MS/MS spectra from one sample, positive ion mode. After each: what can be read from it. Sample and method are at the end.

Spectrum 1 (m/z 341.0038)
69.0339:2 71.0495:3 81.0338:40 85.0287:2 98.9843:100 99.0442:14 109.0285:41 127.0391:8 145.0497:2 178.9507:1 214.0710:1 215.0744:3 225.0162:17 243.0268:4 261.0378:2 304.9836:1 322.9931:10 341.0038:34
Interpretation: Likely formula C6H14O12P2 ([M+H]+, ion C6H15O12P2+). RT = 49 s.
Possible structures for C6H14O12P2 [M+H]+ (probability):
- 1,6-di-O-phosphono-fructose, O=C(COP(=O)(O)O)C(O)C(O)C(O)COP(=O)(O)O, p=16%
- Fosfructose, O=P(O)(O)OCC1OC(O)(COP(=O)(O)O)C(O)C1O, p=14%
- 1D-Myo-inositol 1,3-bisphosphate, O=P(O)(O)OC1C(O)C(O)C(O)C(OP(=O)(O)O)C1O, p=9%
- Glucose-1,6-diphosphate, O=P(O)(O)OCC1OC(OP(=O)(O)O)C(O)C(O)C1O, p=7%
- O=P(O)(O)OCC1OC(O)C(OP(=O)(O)O)C(O)C1O (in silico), p=4%
- not listed, p=50%
Peaks:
- 81.0338 = C5H5O+
- 98.9843 = H4O4P+
- 99.0442 = C5H7O2+
- 109.0285 = C6H5O2+
- 127.0391 = C6H7O3+
- 322.9931 = C6H13O11P2+ loss of H2O
- 341.0038 = C6H15O12P2+ precursor

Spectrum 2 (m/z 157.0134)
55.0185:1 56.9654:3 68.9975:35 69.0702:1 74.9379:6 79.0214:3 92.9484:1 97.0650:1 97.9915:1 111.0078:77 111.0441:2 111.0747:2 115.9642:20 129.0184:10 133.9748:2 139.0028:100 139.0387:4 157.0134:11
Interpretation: Composition C6H5O5+; not identified further. Possibly formed in the source. RT = 70 s.
Peaks:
- 68.9975 = C3HO2+ loss of C3H4O3
- 111.0078 = C5H3O3+ loss of CH2O2
- 129.0184 = C5H5O4+ loss of CO
- 157.0134 = C6H5O5+ precursor

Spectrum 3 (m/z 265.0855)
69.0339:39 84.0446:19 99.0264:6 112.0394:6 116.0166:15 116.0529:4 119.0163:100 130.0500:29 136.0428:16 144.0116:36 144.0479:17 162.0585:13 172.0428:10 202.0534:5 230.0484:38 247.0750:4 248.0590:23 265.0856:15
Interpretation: Composition C9H17N2O5S+; not identified further. Class: Carboxylic acids and derivatives. RT = 45 s.
Peaks:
- 69.0339 = C4H5O+ loss of C5H12N2O4S
- 84.0446 = C4H6NO+ loss of C5H11NO4S
- 99.0264 = C5H7S+ loss of C4H10N2O5
- 112.0394 = C5H6NO2+ loss of C4H11NO3S
- 116.0166 = C4H6NOS+ loss of C5H11NO4
- 116.0529 = C5H10NS+ loss of C4H7NO5
- 119.0163 = C4H7O2S+ loss of C5H10N2O3
- 130.0500 = C5H8NO3+ loss of C4H9NO2S
- 136.0428 = C4H10NO2S+ loss of C5H7NO3
- 144.0116 = C5H6NO2S+ loss of C4H11NO3
- 144.0479 = C6H10NOS+ loss of C3H7NO4
- 162.0585 = C6H12NO2S+ loss of C3H5NO3
- 172.0428 = C7H10NO2S+ loss of C2H7NO3
- 202.0534 = C8H12NO3S+ loss of CH5NO2
- 230.0484 = C9H12NO4S+ loss of H2O + NH3
- 247.0750 = C9H15N2O4S+ loss of H2O
- 248.0590 = C9H14NO5S+ loss of NH3
- 265.0856 = C9H17N2O5S+ precursor

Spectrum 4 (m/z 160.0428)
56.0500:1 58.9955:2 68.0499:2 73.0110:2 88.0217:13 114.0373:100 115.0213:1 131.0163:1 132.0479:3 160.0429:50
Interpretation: Composition C6H10NO2S+; not identified further. RT = 42 s.
Possible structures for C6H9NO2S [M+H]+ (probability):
- CC1=CSCC(C(=O)O)N1 (in silico), p=11%
- CC1=NC(C(=O)O)CCS1 (in silico), p=5%
- not listed, p=84%
Peaks:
- 88.0217 = C3H6NS+ loss of C3H4O2
- 114.0373 = C5H8NS+ loss of CH2O2
- 160.0429 = C6H10NO2S+ precursor

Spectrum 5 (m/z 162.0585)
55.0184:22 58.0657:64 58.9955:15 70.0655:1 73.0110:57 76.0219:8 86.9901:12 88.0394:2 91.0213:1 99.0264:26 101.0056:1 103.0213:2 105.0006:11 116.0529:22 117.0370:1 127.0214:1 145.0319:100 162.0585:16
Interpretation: Composition C6H12NO2S+; not identified further. RT = 60 s.
Peaks:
- 55.0184 = C3H3O+ loss of C3H9NOS
- 58.0657 = C3H8N+ loss of C3H4O2S
- 58.9955 = C2H3S+ loss of C4H9NO2
- 73.0110 = C3H5S+ loss of C3H7NO2
- 76.0219 = C2H6NS+ loss of C4H6O2
- 86.9901 = C3H3OS+ loss of C3H9NO
- 99.0264 = C5H7S+ loss of CH5NO2
- 105.0006 = C3H5O2S+ loss of C3H7N
- 116.0529 = C5H10NS+ loss of CH2O2
- 145.0319 = C6H9O2S+ loss of NH3
- 162.0585 = C6H12NO2S+ precursor

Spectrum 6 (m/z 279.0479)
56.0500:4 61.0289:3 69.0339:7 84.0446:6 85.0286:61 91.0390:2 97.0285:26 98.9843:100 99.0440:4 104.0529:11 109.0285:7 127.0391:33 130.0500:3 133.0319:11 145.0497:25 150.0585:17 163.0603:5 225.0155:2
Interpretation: Composition C6H16O10P+; not identified further. Class: Organic phosphoric acids and derivatives. RT = 46 s.
Peaks:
- 69.0339 = C4H5O+
- 85.0286 = C4H5O2+ loss of C2H11O8P
- 97.0285 = C5H5O2+ loss of CH11O8P
- 98.9843 = H4O4P+ loss of C6H12O6
- 109.0285 = C6H5O2+ loss of H11O8P
- 127.0391 = C6H7O3+ loss of H9O7P
- 145.0497 = C6H9O4+ loss of H7O6P

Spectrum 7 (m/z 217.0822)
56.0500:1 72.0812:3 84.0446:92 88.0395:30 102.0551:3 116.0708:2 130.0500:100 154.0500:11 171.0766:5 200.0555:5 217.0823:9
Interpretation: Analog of Glutamylglycine (NC(CCC(=O)NCC(=O)O)C(=O)O); mass difference +12.0000, +C. Ion C8H13N2O5+, neutral C8H12N2O5. Treat the relationship as a lead only. RT = 51 s.
Peaks:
- 56.0500 = C3H6N+ loss of C5H7NO5
- 84.0446 = C4H6NO+ loss of C4H7NO4
- 88.0395 = C3H6NO2+ loss of C5H7NO3
- 102.0551 = C4H8NO2+ loss of C4H5NO3
- 130.0500 = C5H8NO3+ loss of C3H5NO2
- 154.0500 = C7H8NO3+ loss of CH5NO2
- 171.0766 = C7H11N2O3+ loss of CH2O2
- 200.0555 = C8H10NO5+ loss of NH3
- 217.0823 = C8H13N2O5+ precursor

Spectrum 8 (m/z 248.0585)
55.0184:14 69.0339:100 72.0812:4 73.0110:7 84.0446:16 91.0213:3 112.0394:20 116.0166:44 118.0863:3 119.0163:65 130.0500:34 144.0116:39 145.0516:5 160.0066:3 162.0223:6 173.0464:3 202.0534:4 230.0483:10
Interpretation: Composition C9H14NO5S+; not identified further. Another ion of the same compound would help confirm this. RT = 54 s.
Peaks:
- 55.0184 = C3H3O+ loss of C6H11NO4S
- 69.0339 = C4H5O+ loss of C5H9NO4S
- 73.0110 = C3H5S+ loss of C6H9NO5
- 84.0446 = C4H6NO+ loss of C5H8O4S
- 112.0394 = C5H6NO2+ loss of C4H8O3S
- 116.0166 = C4H6NOS+ loss of C5H8O4
- 119.0163 = C4H7O2S+ loss of C5H7NO3
- 130.0500 = C5H8NO3+ loss of C4H6O2S
- 144.0116 = C5H6NO2S+ loss of C4H8O3
- 162.0223 = C5H8NO3S+ loss of C4H6O2
- 230.0483 = C9H12NO4S+ loss of H2O

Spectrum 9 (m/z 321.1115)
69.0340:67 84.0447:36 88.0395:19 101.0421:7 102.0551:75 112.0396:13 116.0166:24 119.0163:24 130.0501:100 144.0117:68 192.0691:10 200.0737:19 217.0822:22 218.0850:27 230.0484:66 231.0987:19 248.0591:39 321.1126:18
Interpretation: Composition C12H21N2O6S+; not identified further. Class: Carboxylic acids and derivatives. RT = 63 s.
Peaks:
- 69.0340 = C4H5O+
- 84.0447 = C4H6NO+
- 88.0395 = C3H6NO2+
- 101.0421 = C5H9S+
- 102.0551 = C4H8NO2+
- 112.0396 = C5H6NO2+
- 116.0166 = C4H6NOS+
- 119.0163 = C4H7O2S+
- 130.0501 = C5H8NO3+ loss of C7H13NO3S
- 144.0117 = C5H6NO2S+ loss of C7H15NO4
- 192.0691 = C7H14NO3S+ loss of C5H7NO3
- 200.0737 = C9H14NO2S+ loss of C3H7NO4
- 217.0822 = C8H13N2O5+ loss of C4H8OS
- 218.0850 = C9H16NO3S+ loss of C3H5NO3
- 230.0484 = C9H12NO4S+ loss of C3H9NO2
- 231.0987 = C9H15N2O5+ loss of C3H6OS
- 248.0591 = C9H14NO5S+ loss of C3H7NO
- 321.1126 = C12H21N2O6S+ precursor

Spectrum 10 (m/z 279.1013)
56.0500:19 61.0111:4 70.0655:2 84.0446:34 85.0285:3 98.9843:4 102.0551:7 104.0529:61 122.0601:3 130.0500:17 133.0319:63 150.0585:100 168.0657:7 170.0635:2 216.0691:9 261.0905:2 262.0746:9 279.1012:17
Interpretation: Neutral formula C10H18N2O5S ([M+H]+); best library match gamma-Glutamylmethionine, SMILES CSCCC(NC(=O)CCC(N)C(=O)O)C(=O)O. Regioisomers cannot be ruled out by MS2. (Organic acids and derivatives / Carboxylic acids and derivatives). RT = 60 s.
Peaks:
- 56.0500 = C3H6N+
- 61.0111 = C2H5S+
- 84.0446 = C4H6NO+ loss of C6H13NO4S
- 85.0285 = C4H5O2+ loss of C6H14N2O3S
- 102.0551 = C4H8NO2+ from *CCC(N)C(=O)O
- 104.0529 = C4H10NS+ loss of C6H9NO5
- 122.0601 = C7H8NO+ loss of C3H11NO4S
- 130.0500 = C5H8NO3+ from *C(=O)CCC(N)C(=O)O
- 133.0319 = C5H9O2S+ from *C(CCSC)C(=O)O
- 150.0585 = C5H12NO2S+ from *NC(CCSC)C(=O)O
- 168.0657 = C8H10NO3+ loss of C2H9NO2S
- 170.0635 = C8H12NOS+ loss of C2H7NO4
- 216.0691 = C9H14NO3S+ loss of CH5NO2
- 261.0905 = C10H17N2O4S+ loss of H2O
- 262.0746 = C10H16NO5S+ loss of NH3
- 279.1012 = C10H19N2O5S+ precursor

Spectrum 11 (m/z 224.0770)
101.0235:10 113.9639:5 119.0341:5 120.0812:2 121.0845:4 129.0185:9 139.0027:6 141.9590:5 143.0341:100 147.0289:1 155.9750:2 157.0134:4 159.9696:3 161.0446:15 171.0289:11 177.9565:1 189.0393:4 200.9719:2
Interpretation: Likely formula C7H10O7 ([M+NH4]+, ion C7H14NO7+). RT = 70 s.
Possible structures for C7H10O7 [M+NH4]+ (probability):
- 3-Hydroxy-3-(methoxycarbonyl)pentanedioic acid, COC(=O)C(O)(CC(=O)O)CC(=O)O, p=12%
- 2-hydroxy-2-(2-methoxy-2-oxoethyl)butanedioic acid, COC(=O)CC(O)(CC(=O)O)C(=O)O, p=8%
- not listed, p=80%
Peaks:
- 101.0235 = C4H5O3+ loss of C3H9NO4
- 119.0341 = C4H7O4+ loss of C3H7NO3
- 129.0185 = C5H5O4+ loss of C2H9NO3
- 143.0341 = C6H7O4+ loss of CH7NO3
- 161.0446 = C6H9O5+ loss of CH5NO2
- 171.0289 = C7H7O5+ loss of 2 H2O + NH3

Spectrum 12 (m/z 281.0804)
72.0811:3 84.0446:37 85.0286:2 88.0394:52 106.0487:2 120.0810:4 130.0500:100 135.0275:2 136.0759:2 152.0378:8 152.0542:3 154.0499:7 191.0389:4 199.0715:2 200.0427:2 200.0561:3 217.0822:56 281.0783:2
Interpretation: Composition C9H17N2O6S+; not identified further. Class: Carboxylic acids and derivatives. RT = 42 s.
Peaks:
- 84.0446 = C4H6NO+ loss of C5H11NO5S
- 88.0394 = C3H6NO2+ loss of C6H11NO4S
- 120.0810 = C8H10N+ loss of CH7NO6S
- 130.0500 = C5H8NO3+ loss of C4H9NO3S
- 152.0378 = C4H10NO3S+ loss of C5H7NO3
- 154.0499 = C7H8NO3+ loss of C2H9NO3S
- 217.0822 = C8H13N2O5+ loss of CH4OS
- 281.0783 = C9H17N2O6S+ precursor

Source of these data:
MS platform: Q Exactive
Extract: methanol-water 1:1
Material: Onions
Method: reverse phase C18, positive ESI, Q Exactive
Study: Burger ingredients common human diet
Tags: Food, Burger, Human diet, Buns, Pickles, Tomato
